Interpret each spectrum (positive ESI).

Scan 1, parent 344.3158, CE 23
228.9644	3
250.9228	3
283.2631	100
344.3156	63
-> Ion formula C20H42NO3+; adduct and structure open. Retention 4.9 min.
Peak assignments: 344.3156 C20H42NO3+ (precursor) | 283.2631 C18H35O2+ loss of C2H7NO

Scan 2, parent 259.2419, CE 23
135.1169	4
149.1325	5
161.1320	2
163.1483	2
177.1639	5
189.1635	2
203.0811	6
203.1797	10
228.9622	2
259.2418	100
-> Ion formula C19H31+; adduct and structure open. Retention 4.9 min.
Peak assignments: 259.2418 C19H31+ (precursor) | 203.1797 C15H23+ loss of C4H8 | 189.1635 C14H21+ loss of C5H10 | 177.1639 C13H21+ loss of C6H10 | 163.1483 C12H19+ loss of C7H12 | 161.1320 C12H17+ loss of C7H14 | 149.1325 C11H17+ | 135.1169 C10H15+

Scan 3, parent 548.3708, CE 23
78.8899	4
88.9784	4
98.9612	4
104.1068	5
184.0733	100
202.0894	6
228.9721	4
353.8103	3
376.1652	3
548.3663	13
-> lysophosphatidylcholine; LPC 20:2; C28H54NO7P; [M+H]+. Retention 4.9 min.
Peak assignments: 548.3663 C28H55NO7P+ (precursor) | 184.0733 C5H15NO4P+ | 104.1068 C5H14NO+

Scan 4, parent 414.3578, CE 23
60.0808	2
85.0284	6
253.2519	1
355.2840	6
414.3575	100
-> Ion formula C24H48NO4+; adduct and structure open. Class: Fatty Acyls. Retention 4.8 min.
Peak assignments: 414.3575 C24H48NO4+ (precursor) | 355.2840 C21H39O4+ loss of C3H9N | 253.2519 C17H33O+ | 85.0284 C4H5O2+ | 60.0808 C3H10N+

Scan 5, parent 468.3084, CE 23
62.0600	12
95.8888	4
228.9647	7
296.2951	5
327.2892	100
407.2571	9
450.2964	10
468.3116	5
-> lysophosphatidylethanolamine; LPE 17:0; C22H46NO7P; [M+H]+. Retention 4.8 min.
Peak assignments: 468.3116 C22H47NO7P+ (precursor) | 450.2964 C22H45NO6P+ loss of H2O | 327.2892 C20H39O3+ | 296.2951 C19H38NO+ | 62.0600 C2H8NO+

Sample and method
Species: Homo sapiens
Instrument: Thermo Orbitrap Exploris 240
Preparation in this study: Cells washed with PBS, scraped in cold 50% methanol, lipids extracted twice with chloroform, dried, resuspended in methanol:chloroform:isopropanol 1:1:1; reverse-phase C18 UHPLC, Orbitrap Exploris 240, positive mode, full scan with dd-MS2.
Material: cultured fibroblast cells
Time: 24 hours post infection
Treatment: HCMV infection (TB40/E-GFP)
Strain: HFF-hTERT fibroblasts
Title: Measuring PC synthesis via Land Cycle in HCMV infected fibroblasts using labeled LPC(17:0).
